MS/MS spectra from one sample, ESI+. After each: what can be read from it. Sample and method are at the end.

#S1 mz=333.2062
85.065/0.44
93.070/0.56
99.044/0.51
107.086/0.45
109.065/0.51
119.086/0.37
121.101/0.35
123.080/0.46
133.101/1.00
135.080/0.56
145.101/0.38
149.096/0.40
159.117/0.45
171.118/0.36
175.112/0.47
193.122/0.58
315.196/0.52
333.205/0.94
The ion is C20H29O4+. Estimated probability 0.99. RT = 502 s.
Peak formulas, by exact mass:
85.065: C5H9O+
93.070: C7H9+
99.044: C5H7O2+
107.086: C8H11+
109.065: C7H9O+
119.086: C9H11+
159.117: C12H15+
175.112: C12H15O+
193.122: C12H17O2+
315.196: C20H27O3+
333.205: C20H29O4+ (precursor)

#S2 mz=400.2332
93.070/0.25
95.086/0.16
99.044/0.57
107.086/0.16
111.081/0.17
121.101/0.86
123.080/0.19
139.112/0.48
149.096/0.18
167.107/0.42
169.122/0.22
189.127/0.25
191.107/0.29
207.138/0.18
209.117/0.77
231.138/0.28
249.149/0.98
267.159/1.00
C20H34NO7+; most likely C20H30O7 as [M+NH4]+. No structure assigned. Estimated probability 0.97. RT = 502 s.
Peak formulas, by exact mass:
93.070: C7H9+
95.086: C7H11+
99.044: C5H7O2+
107.086: C8H11+
111.081: C7H11O+
139.112: C9H15O+
167.107: C10H15O2+
169.122: C10H17O2+
189.127: C13H17O+
191.107: C12H15O2+
207.138: C13H19O2+
209.117: C12H17O3+
249.149: C15H21O3+
267.159: C15H23O4+

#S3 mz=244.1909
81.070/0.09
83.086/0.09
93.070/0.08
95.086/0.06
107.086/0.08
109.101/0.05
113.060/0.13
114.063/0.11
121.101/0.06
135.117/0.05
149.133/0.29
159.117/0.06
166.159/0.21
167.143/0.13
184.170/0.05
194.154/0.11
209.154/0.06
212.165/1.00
C13H26NO3+; most likely C13H25NO3 as [M+H]+. No structure assigned. Class: Fatty Acyls. Estimated probability 0.98. RT = 504 s.
Peak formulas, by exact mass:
81.070: C6H9+
83.086: C6H11+
93.070: C7H9+
95.086: C7H11+
107.086: C8H11+
109.101: C8H13+
113.060: C6H9O2+
135.117: C10H15+
149.133: C11H17+
159.117: C12H15+
166.159: C11H20N+
167.143: C11H19O+
184.170: C11H22NO+
194.154: C12H20NO+
209.154: C13H21O2+
212.165: C12H22NO2+

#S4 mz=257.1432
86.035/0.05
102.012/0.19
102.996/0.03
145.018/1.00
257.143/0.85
C11H21N4OS+; most likely C11H20N4OS as [M+H]+. No structure assigned. Estimated probability 0.95. RT = 505 s.
Structure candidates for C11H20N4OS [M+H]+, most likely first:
CCCCCCCCSc1nc(N)[nH]c(=O)n1 (in silico) (0.10)
CCCCCCCCOc1nc(=S)nc(N)[nH]1 (in silico) (0.04)
none of these (0.86)

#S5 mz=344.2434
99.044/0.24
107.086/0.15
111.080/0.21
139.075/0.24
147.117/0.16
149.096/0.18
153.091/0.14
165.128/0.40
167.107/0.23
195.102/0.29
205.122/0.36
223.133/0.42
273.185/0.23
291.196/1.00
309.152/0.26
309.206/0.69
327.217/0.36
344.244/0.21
C18H34NO5+; most likely C18H30O5 as [M+NH4]+. No structure assigned. Estimated probability 0.99. RT = 506 s.
Peak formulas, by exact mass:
99.044: C5H7O2+
107.086: C8H11+
111.080: C7H11O+
139.075: C8H11O2+
147.117: C11H15+
153.091: C9H13O2+
165.128: C11H17O+
167.107: C10H15O2+
273.185: C18H25O2+
291.196: C18H27O3+
309.206: C18H29O4+
327.217: C18H31O5+
344.244: C18H34NO5+ (precursor)

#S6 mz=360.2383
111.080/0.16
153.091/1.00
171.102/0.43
Ion formula probably C18H34NO6+. Estimated probability 0.86. RT = 506 s.
Peak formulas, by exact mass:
111.080: C7H11O+
153.091: C9H13O2+
171.102: C9H15O3+

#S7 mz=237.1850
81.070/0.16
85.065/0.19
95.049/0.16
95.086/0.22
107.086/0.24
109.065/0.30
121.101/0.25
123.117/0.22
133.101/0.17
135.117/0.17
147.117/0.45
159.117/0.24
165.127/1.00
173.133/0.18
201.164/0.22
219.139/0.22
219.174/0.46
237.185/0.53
The ion is C15H25O2+. Estimated probability 1.00. RT = 506 s.
Peak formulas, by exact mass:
81.070: C6H9+
85.065: C5H9O+
95.049: C6H7O+
95.086: C7H11+
107.086: C8H11+
109.065: C7H9O+
123.117: C9H15+
135.117: C10H15+
147.117: C11H15+
159.117: C12H15+
165.127: C11H17O+
173.133: C13H17+
201.164: C15H21+
219.174: C15H23O+
237.185: C15H25O2+ (precursor)

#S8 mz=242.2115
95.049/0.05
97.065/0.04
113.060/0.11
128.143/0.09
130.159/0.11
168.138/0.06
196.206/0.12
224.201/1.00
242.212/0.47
C14H28NO2+; most likely C14H27NO2 as [M+H]+. No structure assigned. Estimated probability 0.99. RT = 508 s.
Peak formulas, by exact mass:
95.049: C6H7O+
113.060: C6H9O2+
128.143: C8H18N+
130.159: C8H20N+
168.138: C10H18NO+
196.206: C13H26N+
224.201: C14H26NO+
242.212: C14H28NO2+ (precursor)

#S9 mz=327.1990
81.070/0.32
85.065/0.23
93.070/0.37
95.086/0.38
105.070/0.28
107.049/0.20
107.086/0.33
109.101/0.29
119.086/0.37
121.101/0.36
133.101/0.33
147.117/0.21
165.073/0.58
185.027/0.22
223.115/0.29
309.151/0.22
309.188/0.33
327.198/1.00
Ion formula probably C18H31O3S+. Estimated probability 0.85. RT = 510 s.
Peak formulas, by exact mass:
81.070: C6H9+
85.065: C5H9O+
93.070: C7H9+
95.086: C7H11+
105.070: C8H9+
107.049: C7H7O+
107.086: C8H11+
109.101: C8H13+
119.086: C9H11+
147.117: C11H15+
165.073: C10H13S+
185.027: C8H9O3S+
223.115: C13H19OS+
309.188: C18H29O2S+
327.198: C18H31O3S+ (precursor)

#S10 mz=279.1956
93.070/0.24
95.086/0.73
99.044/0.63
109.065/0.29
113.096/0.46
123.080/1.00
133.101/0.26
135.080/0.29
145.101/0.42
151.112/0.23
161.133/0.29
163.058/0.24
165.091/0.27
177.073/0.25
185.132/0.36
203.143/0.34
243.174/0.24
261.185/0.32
The ion is C17H27O3+. Estimated probability 1.00. RT = 513 s.
Peak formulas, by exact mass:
93.070: C7H9+
95.086: C7H11+
99.044: C5H7O2+
109.065: C7H9O+
113.096: C7H13O+
151.112: C10H15O+
161.133: C12H17+
165.091: C10H13O2+
185.132: C14H17+
203.143: C14H19O+
243.174: C17H23O+
261.185: C17H25O2+

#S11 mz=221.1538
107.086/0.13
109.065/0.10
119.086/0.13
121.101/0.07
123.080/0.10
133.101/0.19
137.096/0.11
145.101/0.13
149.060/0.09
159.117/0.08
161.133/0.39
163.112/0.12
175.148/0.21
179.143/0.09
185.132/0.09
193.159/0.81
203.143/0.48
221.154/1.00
The ion is C14H21O2+. Estimated probability 1.00. RT = 513 s.
Peak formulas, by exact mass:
107.086: C8H11+
109.065: C7H9O+
119.086: C9H11+
137.096: C9H13O+
149.060: C9H9O2+
159.117: C12H15+
161.133: C12H17+
163.112: C11H15O+
175.148: C13H19+
179.143: C12H19O+
185.132: C14H17+
193.159: C13H21O+
203.143: C14H19O+
221.154: C14H21O2+ (precursor)

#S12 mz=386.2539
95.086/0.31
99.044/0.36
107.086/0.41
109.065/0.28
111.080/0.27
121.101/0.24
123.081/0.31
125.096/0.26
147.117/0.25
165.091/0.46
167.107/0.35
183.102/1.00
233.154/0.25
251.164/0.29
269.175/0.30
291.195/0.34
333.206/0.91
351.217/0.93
C20H36NO6+; most likely C20H32O6 as [M+NH4]+. No structure assigned. Estimated probability 0.97. RT = 517 s.
Peak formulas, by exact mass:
95.086: C7H11+
99.044: C5H7O2+
107.086: C8H11+
109.065: C7H9O+
111.080: C7H11O+
125.096: C8H13O+
147.117: C11H15+
165.091: C10H13O2+
167.107: C10H15O2+
183.102: C10H15O3+
251.164: C15H23O3+
269.175: C15H25O4+
291.195: C18H27O3+
333.206: C20H29O4+
351.217: C20H31O5+

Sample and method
Source given for the study: environmental samples
MS platform: Q Exactive
Study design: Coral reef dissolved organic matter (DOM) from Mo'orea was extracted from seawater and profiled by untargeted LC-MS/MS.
Material: seawater DOM (PPL extract)
Setting: coral reef, Mo'orea
Method: Q Exactive LC-MS/MS, PPL extract
Title: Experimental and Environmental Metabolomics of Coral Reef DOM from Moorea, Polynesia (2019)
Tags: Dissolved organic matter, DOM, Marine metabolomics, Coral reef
